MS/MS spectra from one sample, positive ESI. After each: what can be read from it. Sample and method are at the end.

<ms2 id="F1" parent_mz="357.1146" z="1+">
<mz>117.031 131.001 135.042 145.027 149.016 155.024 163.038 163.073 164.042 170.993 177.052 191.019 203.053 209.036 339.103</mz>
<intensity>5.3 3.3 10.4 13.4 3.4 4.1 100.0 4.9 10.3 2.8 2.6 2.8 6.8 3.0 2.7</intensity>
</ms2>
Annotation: Likely formula C16H20O9 ([M+H]+, ion C16H21O9+). RT = 68 s.
Fragment ions: 203.053 = C8H11O6+; 163.038 = C9H7O3+; 145.027 = C9H5O2+

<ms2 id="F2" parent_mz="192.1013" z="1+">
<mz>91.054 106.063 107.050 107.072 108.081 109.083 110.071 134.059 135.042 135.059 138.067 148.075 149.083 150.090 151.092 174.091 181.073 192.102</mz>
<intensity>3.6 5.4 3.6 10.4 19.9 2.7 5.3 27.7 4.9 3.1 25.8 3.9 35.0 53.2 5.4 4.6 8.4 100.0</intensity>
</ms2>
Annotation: Ion formula C11H14NO2+; adduct and structure open. Likely class: Pyridines and derivatives. RT = 159 s.
Fragment ions: 192.102 = C11H14NO2+ precursor; 174.091 = C11H12NO+ (H2O lost); 150.090 = C9H12NO+ (C2H2O lost); 148.075 = C9H10NO+ (C2H4O lost); 134.059 = C8H8NO+ (C3H6O lost); 108.081 = C7H10N+ (C4H4O2 lost); 107.050 = C7H7O+ (C4H7NO lost); 91.054 = C7H7+

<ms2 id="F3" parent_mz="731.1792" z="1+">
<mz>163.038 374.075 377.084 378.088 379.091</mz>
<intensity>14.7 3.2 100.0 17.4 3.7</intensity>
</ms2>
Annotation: Ion formula C32H36NaO18+; adduct and structure open. Likely class: Organooxygen compounds. RT = 128 s.
Fragment ions: 163.038 = C9H7O3+

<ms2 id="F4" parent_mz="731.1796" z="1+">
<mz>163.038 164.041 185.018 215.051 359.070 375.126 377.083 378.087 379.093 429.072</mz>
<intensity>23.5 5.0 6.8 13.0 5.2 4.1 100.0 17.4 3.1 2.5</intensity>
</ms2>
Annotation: Ion formula C32H36NaO18+; adduct and structure open. Likely class: Organooxygen compounds. RT = 58 s

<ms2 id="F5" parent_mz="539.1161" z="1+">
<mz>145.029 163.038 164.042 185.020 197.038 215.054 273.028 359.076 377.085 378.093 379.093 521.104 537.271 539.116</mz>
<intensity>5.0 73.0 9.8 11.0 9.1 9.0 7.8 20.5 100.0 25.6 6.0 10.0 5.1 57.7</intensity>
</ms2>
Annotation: [M+Na]+ of C25H24O12: Isochlorogenic acid A, O=C(C=Cc1ccc(O)c(O)c1)OC1CC(O)(C(=O)O)CC(OC(=O)C=Cc2ccc(O)c(O)c2)C1O, or an isomer much like it. RT = 240 s.
Fragment ions: 539.116 = C25H24NaO12+ precursor; 521.104 = C25H22NaO11+ (H2O lost); 185.020 = C9H6NaO3+; 145.029 = C9H5O2+
Ranked candidates for C25H24O12 [M+Na]+: Isochlorogenic acid A, O=C(C=Cc1ccc(O)c(O)c1)OC1CC(O)(C(=O)O)CC(OC(=O)C=Cc2ccc(O)c(O)c2)C1O, p=28%; O=C(C=Cc1ccc(O)c(O)c1)OC1CC(OC(=O)C=Cc2ccc(O)c(O)c2)C(O)C(O)(C(=O)O)C1, p=12%; 1,4-Dicaffeoylquinic acid, O=C(C=Cc1ccc(O)c(O)c1)OC1C(O)CC(OC(=O)C=Cc2ccc(O)c(O)c2)(C(=O)O)CC1O, p=9%; O=C(C=Cc1ccc(O)c(O)c1)OC1CCC(OC(=O)C=Cc2ccc(O)c(O)c2)(C(=O)O)C(O)C1O, p=6%; O=C(C=Cc1ccc(O)c(O)c1)OC1CC(O)(C(=O)O)CC(O)C1OC(=O)C=Cc1cccc(O)c1O, p=5%; something else, p=40%

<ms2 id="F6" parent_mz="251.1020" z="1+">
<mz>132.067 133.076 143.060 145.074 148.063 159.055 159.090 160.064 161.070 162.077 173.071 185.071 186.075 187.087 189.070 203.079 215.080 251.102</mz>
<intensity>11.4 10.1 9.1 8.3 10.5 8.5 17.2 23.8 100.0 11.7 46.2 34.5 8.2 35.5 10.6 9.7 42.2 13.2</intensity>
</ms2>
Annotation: Likely formula C12H14N2O4 ([M+H]+, ion C12H15N2O4+). RT = 178 s.
Fragment ions: 251.102 = C12H15N2O4+ precursor; 215.080 = C12H11N2O2+ (2 H2O lost); 203.079 = C11H11N2O2+ (CH4O2 lost); 187.087 = C11H11N2O+ (CH2O2 + H2O lost); 185.071 = C11H9N2O+ (CH6O3 lost); 173.071 = C10H9N2O+ (C2H6O3 lost); 162.077 = C6H12NO4+ (C6H3N lost); 161.070 = C9H9N2O+ (C3H6O3 lost); 159.090 = C10H11N2+ (C2H4O4 lost); 159.055 = C9H7N2O+ (C3H8O3 lost); 145.074 = C9H9N2+; 143.060 = C9H7N2+; 133.076 = C8H9N2+
Ranked candidates for C12H14N2O4 [M+H]+: 2-(furan-2-yl)-5-(2S,3S,4-trihydroxybutyl)pyrazine, OCC(O)C(O)Cc1cnc(-c2ccco2)cn1, p=19%; OCC(O)C(O)C(O)c1cnc2ccccc2n1, p=12%; 2-(furan-2-yl)-6-(2S,3S,4-trihydroxybutyl)pyrazine, OCC(O)C(O)Cc1cncc(-c2ccco2)n1, p=9%; something else, p=60%

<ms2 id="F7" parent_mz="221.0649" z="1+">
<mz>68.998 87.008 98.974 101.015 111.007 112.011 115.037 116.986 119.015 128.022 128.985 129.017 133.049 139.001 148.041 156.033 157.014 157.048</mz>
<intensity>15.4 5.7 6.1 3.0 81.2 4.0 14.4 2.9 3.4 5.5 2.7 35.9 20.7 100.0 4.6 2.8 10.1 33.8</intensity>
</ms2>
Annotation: Likely formula C8H12O7 ([M+H]+, ion C8H13O7+). Likely class: Carboxylic acids and derivatives. RT = 50 s.
Fragment ions: 157.048 = C7H9O4+ (CH2O2 + H2O lost); 157.014 = C6H5O5+ (C2H8O2 lost); 133.049 = C5H9O4+ (C3H4O3 lost); 129.017 = C5H5O4+ (C3H8O3 lost); 115.037 = C5H7O3+; 111.007 = C5H3O3+; 87.008 = C3H3O3+; 68.998 = C3HO2+
Ranked candidates for C8H12O7 [M+H]+: 2-(2-ethoxy-2-oxoethyl)-2-hydroxybutanedioic acid, CCOC(=O)CC(O)(CC(=O)O)C(=O)O, p=40%; Citronensauredimethylester, COC(=O)CC(O)(CC(=O)OC)C(=O)O, p=4%; 3-ethoxycarbonyl-3-hydroxypentanedioic acid, CCOC(=O)C(O)(CC(=O)O)CC(=O)O, p=3%; something else, p=53%

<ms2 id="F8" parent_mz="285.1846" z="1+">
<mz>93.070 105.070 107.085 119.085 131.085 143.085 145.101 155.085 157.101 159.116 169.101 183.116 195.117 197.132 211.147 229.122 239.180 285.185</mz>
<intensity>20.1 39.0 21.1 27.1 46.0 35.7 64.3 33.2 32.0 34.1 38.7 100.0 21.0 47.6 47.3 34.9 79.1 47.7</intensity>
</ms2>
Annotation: Ion formula C19H25O2+; adduct and structure open. RT = 225 s.
Fragment ions: 285.185 = C19H25O2+ precursor; 239.180 = C18H23+ (CH2O2 lost); 229.122 = C15H17O2+ (C4H8 lost); 211.147 = C16H19+ (C3H6O2 lost); 197.132 = C15H17+ (C4H8O2 lost); 195.117 = C15H15+ (C4H10O2 lost); 183.116 = C14H15+; 169.101 = C13H13+; 159.116 = C12H15+; 157.101 = C12H13+; 155.085 = C12H11+; 145.101 = C11H13+; 143.085 = C11H11+; 131.085 = C10H11+; 119.085 = C9H11+; 107.085 = C8H11+; 105.070 = C8H9+; 93.070 = C7H9+

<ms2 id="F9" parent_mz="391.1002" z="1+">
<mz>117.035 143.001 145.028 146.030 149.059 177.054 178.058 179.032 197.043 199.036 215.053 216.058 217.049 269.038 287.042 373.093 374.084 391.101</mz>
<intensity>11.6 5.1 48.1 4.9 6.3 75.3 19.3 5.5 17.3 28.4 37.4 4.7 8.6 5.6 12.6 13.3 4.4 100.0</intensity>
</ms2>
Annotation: Ion formula C17H20NaO9+; adduct and structure open. Likely class: Organooxygen compounds. RT = 204 s.
Fragment ions: 391.101 = C17H20NaO9+ precursor; 217.049 = C12H9O4+; 199.036 = C10H8NaO3+; 145.028 = C9H5O2+

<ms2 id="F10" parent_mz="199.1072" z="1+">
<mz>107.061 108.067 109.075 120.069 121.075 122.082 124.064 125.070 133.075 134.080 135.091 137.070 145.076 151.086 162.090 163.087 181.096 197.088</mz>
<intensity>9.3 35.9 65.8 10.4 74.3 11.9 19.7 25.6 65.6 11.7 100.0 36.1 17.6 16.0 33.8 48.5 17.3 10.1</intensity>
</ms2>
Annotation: Likely formula C9H14N2O3 ([M+H]+, ion C9H15N2O3+). Likely class: Diazines. RT = 31 s.
Fragment ions: 181.096 = C9H13N2O2+ (H2O lost); 163.087 = C9H11N2O+ (2 H2O lost); 151.086 = C8H11N2O+ (CH4O2 lost); 145.076 = C9H9N2+ (3 H2O lost); 137.070 = C7H9N2O+ (C2H6O2 lost); 135.091 = C8H11N2+ (CH2O2 + H2O lost); 133.075 = C8H9N2+ (CH6O3 lost); 125.070 = C6H9N2O+ (C3H6O2 lost); 122.082 = C4H12NO3+ (C5H3N lost); 121.075 = C7H9N2+ (C2H6O3 lost); 109.075 = C6H9N2+ (C3H6O3 lost); 108.067 = C3H10NO3+ (C6H5N lost); 107.061 = C6H7N2+ (C3H8O3 lost)
Ranked candidates for C9H14N2O3 [M+H]+: 2-Methyl-3-(2',3',4'-trihydroxybutyl)pyrazine, Cc1nccnc1CC(O)C(O)CO, p=36%; 4-(6-methylpyrazin-2-yl)butane-1,2,3-triol, Cc1cncc(CC(O)C(O)CO)n1, p=17%; something else, p=47%

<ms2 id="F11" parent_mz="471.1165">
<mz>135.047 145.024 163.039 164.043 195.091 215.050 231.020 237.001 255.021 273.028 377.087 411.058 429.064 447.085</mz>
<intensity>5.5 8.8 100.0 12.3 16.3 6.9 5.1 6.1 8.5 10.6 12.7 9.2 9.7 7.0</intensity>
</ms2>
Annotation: Unassigned. RT = 117 s

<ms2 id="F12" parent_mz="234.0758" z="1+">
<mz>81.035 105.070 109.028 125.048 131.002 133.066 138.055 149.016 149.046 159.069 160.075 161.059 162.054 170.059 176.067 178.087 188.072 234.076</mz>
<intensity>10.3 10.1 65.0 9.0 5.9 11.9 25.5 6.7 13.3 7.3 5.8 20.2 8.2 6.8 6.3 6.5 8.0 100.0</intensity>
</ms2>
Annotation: Ion formula C12H12NO4+; adduct and structure open. RT = 192 s.
Fragment ions: 234.076 = C12H12NO4+ precursor; 188.072 = C11H10NO2+ (CH2O2 lost); 178.087 = C10H12NO2+ (C2O2 lost); 170.059 = C11H8NO+ (CH2O2 + H2O lost); 162.054 = C9H8NO2+ (C3H4O2 lost); 161.059 = C10H9O2+ (C2H3NO2 lost); 160.075 = C10H10NO+ (C2H2O3 lost); 138.055 = C7H8NO2+ (C5H4O2 lost); 133.066 = C9H9O+; 109.028 = C6H5O2+; 105.070 = C8H9+; 81.035 = C5H5O+

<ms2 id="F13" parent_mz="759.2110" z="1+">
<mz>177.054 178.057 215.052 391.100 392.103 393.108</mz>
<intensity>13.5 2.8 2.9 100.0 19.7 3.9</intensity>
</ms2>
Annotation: Ion formula C34H40NaO18+; adduct and structure open. RT = 205 s.
Fragment ions: 177.054 = C10H9O3+

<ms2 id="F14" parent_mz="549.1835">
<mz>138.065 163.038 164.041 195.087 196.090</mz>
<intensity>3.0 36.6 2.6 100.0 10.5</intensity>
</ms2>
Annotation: Not annotated. RT = 114 s

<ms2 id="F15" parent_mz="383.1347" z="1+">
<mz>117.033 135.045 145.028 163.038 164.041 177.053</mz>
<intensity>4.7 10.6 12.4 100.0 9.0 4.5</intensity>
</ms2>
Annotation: Likely formula C18H22O9 ([M+H]+, ion C18H23O9+). RT = 214 s.
Fragment ions: 177.053 = C10H9O3+; 163.038 = C9H7O3+; 145.028 = C9H5O2+; 135.045 = C8H7O2+; 117.033 = C8H5O+
Ranked candidates for C18H22O9 [M+H]+: Ethyl chlorogenate, CCOC(=O)C1(O)CC(O)C(O)C(OC(=O)C=Cc2ccc(O)c(O)c2)C1, p=44%; Ethyl 4-O-caffeoylquinate, CCOC(=O)C1(O)CC(O)C(OC(=O)C=Cc2ccc(O)c(O)c2)C(O)C1, p=6%; COC(=O)C1(O)CC(O)C(OC(=O)C=Cc2ccc(O)c(OC)c2)C(O)C1, p=3%; something else, p=47%

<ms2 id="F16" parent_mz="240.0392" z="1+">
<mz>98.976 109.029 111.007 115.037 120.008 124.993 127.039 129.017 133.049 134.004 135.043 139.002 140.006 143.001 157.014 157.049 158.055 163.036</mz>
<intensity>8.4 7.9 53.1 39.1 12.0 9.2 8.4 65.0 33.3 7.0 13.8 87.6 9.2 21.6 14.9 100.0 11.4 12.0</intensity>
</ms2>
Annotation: Best formula C7H8F3N3OS as [M+H]+; not identified further. RT = 49 s.
Fragment ions: 139.002 = C4H5F2OS+; 135.043 = C6H6F3+; 127.039 = C4H9F2S+; 111.007 = C3H5F2S+

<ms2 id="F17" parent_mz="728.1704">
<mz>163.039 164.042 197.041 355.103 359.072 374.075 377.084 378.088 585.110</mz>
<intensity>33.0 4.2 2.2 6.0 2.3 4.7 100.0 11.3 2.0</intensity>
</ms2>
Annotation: Not annotated. RT = 115 s

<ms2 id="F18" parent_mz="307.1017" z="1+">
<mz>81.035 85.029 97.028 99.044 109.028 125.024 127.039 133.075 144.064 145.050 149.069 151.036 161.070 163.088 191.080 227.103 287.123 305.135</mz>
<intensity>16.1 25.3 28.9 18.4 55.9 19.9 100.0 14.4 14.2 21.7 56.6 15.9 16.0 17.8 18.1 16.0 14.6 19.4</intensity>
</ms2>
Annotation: Ion formula C12H19O9+; adduct and structure open. RT = 23 s.
Fragment ions: 145.050 = C6H9O4+; 127.039 = C6H7O3+; 125.024 = C6H5O3+; 109.028 = C6H5O2+; 99.044 = C5H7O2+; 97.028 = C5H5O2+; 85.029 = C4H5O2+; 81.035 = C5H5O+

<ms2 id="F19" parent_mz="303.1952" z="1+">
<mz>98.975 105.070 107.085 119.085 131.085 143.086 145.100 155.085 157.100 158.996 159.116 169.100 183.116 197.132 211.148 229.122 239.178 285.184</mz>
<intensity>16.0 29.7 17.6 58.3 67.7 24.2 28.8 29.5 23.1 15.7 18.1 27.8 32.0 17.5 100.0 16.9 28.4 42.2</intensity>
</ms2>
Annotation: Ion formula C19H27O3+; adduct and structure open. RT = 225 s.
Fragment ions: 285.184 = C19H25O2+ (H2O lost); 239.178 = C18H23+ (CH2O2 + H2O lost); 229.122 = C15H17O2+ (C4H10O lost); 211.148 = C16H19+ (C3H8O3 lost); 197.132 = C15H17+; 183.116 = C14H15+; 169.100 = C13H13+; 159.116 = C12H15+; 157.100 = C12H13+; 155.085 = C12H11+; 145.100 = C11H13+; 143.086 = C11H11+; 131.085 = C10H11+; 119.085 = C9H11+; 107.085 = C8H11+; 105.070 = C8H9+

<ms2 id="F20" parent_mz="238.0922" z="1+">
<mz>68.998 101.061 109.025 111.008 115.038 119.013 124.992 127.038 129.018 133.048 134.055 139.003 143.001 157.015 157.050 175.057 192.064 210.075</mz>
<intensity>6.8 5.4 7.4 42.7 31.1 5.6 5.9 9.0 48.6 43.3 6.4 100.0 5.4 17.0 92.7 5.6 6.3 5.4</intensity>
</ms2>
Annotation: Likely formula C8H12O7 ([M+NH4]+, ion C8H16NO7+). Likely class: Carboxylic acids and derivatives. RT = 45 s.
Fragment ions: 157.050 = C7H9O4+ (CH7NO3 lost); 133.048 = C5H9O4+; 129.018 = C5H5O4+; 127.038 = C6H7O3+; 115.038 = C5H7O3+; 111.008 = C5H3O3+; 101.061 = C5H9O2+; 68.998 = C3HO2+
Ranked candidates for C8H12O7 [M+NH4]+: 2-(2-ethoxy-2-oxoethyl)-2-hydroxybutanedioic acid, CCOC(=O)CC(O)(CC(=O)O)C(=O)O, p=24%; 3-ethoxycarbonyl-3-hydroxypentanedioic acid, CCOC(=O)C(O)(CC(=O)O)CC(=O)O, p=6%; something else, p=70%

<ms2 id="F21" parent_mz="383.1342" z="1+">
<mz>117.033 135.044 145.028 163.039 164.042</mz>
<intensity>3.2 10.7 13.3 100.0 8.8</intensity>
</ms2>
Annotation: Likely formula C18H22O9 ([M+H]+, ion C18H23O9+). RT = 236 s.
Fragment ions: 163.039 = C9H7O3+; 145.028 = C9H5O2+; 135.044 = C8H7O2+
Ranked candidates for C18H22O9 [M+H]+: Ethyl chlorogenate, CCOC(=O)C1(O)CC(O)C(O)C(OC(=O)C=Cc2ccc(O)c(O)c2)C1, p=44%; Ethyl 4-O-caffeoylquinate, CCOC(=O)C1(O)CC(O)C(OC(=O)C=Cc2ccc(O)c(O)c2)C(O)C1, p=6%; COC(=O)C1(O)CC(O)C(OC(=O)C=Cc2ccc(O)c(OC)c2)C(O)C1, p=3%; something else, p=47%

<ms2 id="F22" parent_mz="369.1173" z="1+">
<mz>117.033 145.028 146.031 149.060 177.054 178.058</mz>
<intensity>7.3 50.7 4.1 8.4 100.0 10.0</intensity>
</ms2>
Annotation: Neutral formula C17H20O9 ([M+H]+); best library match 4-Feruloylquinic acid, SMILES COc1cc(C=CC(=O)OC2C(O)CC(O)(C(=O)O)CC2O)ccc1O. Ambiguous: 3-O-Feruloylquinic acid (COc1cc(C=CC(=O)OC2CC(O)(C(=O)O)CC(O)C2O)ccc1O) fits too. Compound class: Organic oxygen compounds > Organooxygen compounds. RT = 199 s.
Fragment ions: 177.054 = C10H9O3+; 149.060 = C9H9O2+; 145.028 = C9H5O2+; 117.033 = C8H5O+

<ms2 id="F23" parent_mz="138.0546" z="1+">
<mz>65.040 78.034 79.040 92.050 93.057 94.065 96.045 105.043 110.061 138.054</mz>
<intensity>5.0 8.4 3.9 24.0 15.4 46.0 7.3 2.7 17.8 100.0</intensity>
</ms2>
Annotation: Ion formula C7H8NO2+; adduct and structure open. Likely class: Pyridines and derivatives. RT = 18 s.
Fragment ions: 138.054 = C7H8NO2+ precursor; 110.061 = C6H8NO+ (CO lost); 96.045 = C5H6NO+ (C2H2O lost); 94.065 = C6H8N+ (CO2 lost); 92.050 = C6H6N+ (CH2O2 lost); 78.034 = C5H4N+ (C2H4O2 lost); 65.040 = C5H5+ (C2H3NO2 lost)

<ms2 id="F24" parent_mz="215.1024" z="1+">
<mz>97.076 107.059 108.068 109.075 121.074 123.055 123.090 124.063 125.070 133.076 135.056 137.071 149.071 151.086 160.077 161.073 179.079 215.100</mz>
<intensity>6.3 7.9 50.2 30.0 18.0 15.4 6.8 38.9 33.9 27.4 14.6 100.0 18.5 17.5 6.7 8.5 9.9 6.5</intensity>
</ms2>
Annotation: Likely formula C9H14N2O4 ([M+H]+, ion C9H15N2O4+). Likely class: Diazines. RT = 25 s.
Fragment ions: 215.100 = C9H15N2O4+ precursor; 179.079 = C9H11N2O2+ (2 H2O lost); 151.086 = C8H11N2O+ (CH2O2 + H2O lost); 149.071 = C8H9N2O+ (CH6O3 lost); 137.071 = C7H9N2O+ (C2H6O3 lost); 135.056 = C7H7N2O+ (C2H8O3 lost); 133.076 = C8H9N2+ (CH6O4 lost); 125.070 = C6H9N2O+ (C3H6O3 lost); 123.090 = C7H11N2+ (C2H4O4 lost); 123.055 = C6H7N2O+ (C3H8O3 lost); 121.074 = C7H9N2+ (C2H6O4 lost); 109.075 = C6H9N2+; 107.059 = C6H7N2+; 97.076 = C5H9N2+
Ranked candidates for C9H14N2O4 [M+H]+: 1-(6-methylpyrazin-2-yl)butane-1,2,3,4-tetrol, Cc1cncc(C(O)C(O)C(O)CO)n1, p=21%; 1-(5-methylpyrazin-2-yl)butane-1,2,3,4-tetrol, Cc1cnc(C(O)C(O)C(O)CO)cn1, p=11%; something else, p=68%

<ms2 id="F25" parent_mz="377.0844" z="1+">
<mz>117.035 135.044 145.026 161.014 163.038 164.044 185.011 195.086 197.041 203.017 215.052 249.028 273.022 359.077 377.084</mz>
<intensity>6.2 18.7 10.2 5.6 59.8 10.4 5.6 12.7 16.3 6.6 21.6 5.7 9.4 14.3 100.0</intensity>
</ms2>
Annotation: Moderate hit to Chlorogenic Acid, c1c(C=CC(=O)OC2CC(O)(C(=O)O)CC(O)C2O)ccc(O)c1O; C16H18O9 as [M+Na]+. The formula is firmer than the structure. The spectrum does not separate it from Cryptochlorogenic acid (O=C(C=Cc1ccc(O)c(O)c1)OC1C(O)CC(O)(C(=O)O)CC1O). Compound class: Organooxygen compounds. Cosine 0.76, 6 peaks. RT = 137 s.
Fragment ions: 377.084 = C16H18NaO9+ precursor; 215.052 = C7H12NaO6+; 197.041 = C7H10NaO5+; 145.026 = C7H6NaO2+; 135.044 = C8H7O2+; 117.035 = C8H5O+

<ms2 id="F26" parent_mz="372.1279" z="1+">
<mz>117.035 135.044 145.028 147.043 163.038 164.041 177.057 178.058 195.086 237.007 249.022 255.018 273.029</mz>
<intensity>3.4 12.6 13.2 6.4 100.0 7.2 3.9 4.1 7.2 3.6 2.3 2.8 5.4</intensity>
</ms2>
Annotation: Likely formula C16H18O9 ([M+NH4]+, ion C16H22NO9+). Likely class: Cinnamic acids and derivatives. RT = 136 s.
Fragment ions: 195.086 = C7H15O6+; 163.038 = C9H7O3+; 147.043 = C9H7O2+; 145.028 = C9H5O2+; 135.044 = C8H7O2+
Ranked candidates for C16H18O9 [M+NH4]+: Chlorogenic Acid, O=C(C=Cc1ccc(O)c(O)c1)OC1CC(O)(C(=O)O)CC(O)C1O, p=10%; something else, p=90%

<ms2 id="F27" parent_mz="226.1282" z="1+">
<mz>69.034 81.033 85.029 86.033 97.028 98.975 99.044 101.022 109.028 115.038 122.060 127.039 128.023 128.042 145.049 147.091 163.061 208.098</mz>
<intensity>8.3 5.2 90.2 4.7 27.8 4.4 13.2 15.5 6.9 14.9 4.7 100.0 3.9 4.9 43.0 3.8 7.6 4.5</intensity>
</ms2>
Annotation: Likely formula C8H16O6 ([M+NH4]+, ion C8H20NO6+). Likely class: Organooxygen compounds. RT = 25 s.
Fragment ions: 163.061 = C6H11O5+ (C2H9NO lost); 145.049 = C6H9O4+ (C2H11NO2 lost); 127.039 = C6H7O3+ (C2H13NO3 lost); 115.038 = C5H7O3+; 109.028 = C6H5O2+; 101.022 = C4H5O3+; 99.044 = C5H7O2+; 97.028 = C5H5O2+; 85.029 = C4H5O2+; 81.033 = C5H5O+; 69.034 = C4H5O+
Ranked candidates for C8H16O6 [M+NH4]+: Eleutheroside C, CCOC1OC(CO)C(O)C(O)C1O, p=45%; Ethyl beta-d-galactofuranoside, CCOC1OC(C(O)CO)C(O)C1O, p=13%; something else, p=42%

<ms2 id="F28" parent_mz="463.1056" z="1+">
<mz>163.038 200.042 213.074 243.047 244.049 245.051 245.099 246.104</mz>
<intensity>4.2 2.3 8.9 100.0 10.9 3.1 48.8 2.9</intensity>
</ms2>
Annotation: Likely formula C8H12O7 ([2M+Na]+, ion C16H24NaO14+). Likely class: Carboxylic acids and derivatives. This ion alone may not settle the call. RT = 43 s

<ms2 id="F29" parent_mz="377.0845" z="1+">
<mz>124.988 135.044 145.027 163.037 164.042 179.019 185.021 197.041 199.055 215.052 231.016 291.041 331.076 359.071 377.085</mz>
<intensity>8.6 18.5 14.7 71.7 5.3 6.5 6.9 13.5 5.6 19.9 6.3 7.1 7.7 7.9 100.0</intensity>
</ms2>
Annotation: Level 3: C16H18O9 | [M+Na]+ | Chlorogenic Acid or isomer | O=C(C=Cc1ccc(O)c(O)c1)OC1CC(O)(C(=O)O)CC(O)C1O Ambiguous: Cryptochlorogenic acid (O=C(C=Cc1ccc(O)c(O)c1)OC1C(O)CC(O)(C(=O)O)CC1O) fits too. Belongs to Organooxygen compounds. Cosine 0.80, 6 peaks. RT = 106 s.
Fragment ions: 377.085 = C16H18NaO9+ precursor; 215.052 = C7H12NaO6+; 197.041 = C7H10NaO5+; 185.021 = C9H6NaO3+; 135.044 = C8H7O2+

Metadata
Source given for the study: food metagenome
Mass spectrometer: maXis
Extract: ethanol extraction
Material: coffee liqueur
Method: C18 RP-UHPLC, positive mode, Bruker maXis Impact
Beverage category: fruit
Title: GFOP beverage
Accession: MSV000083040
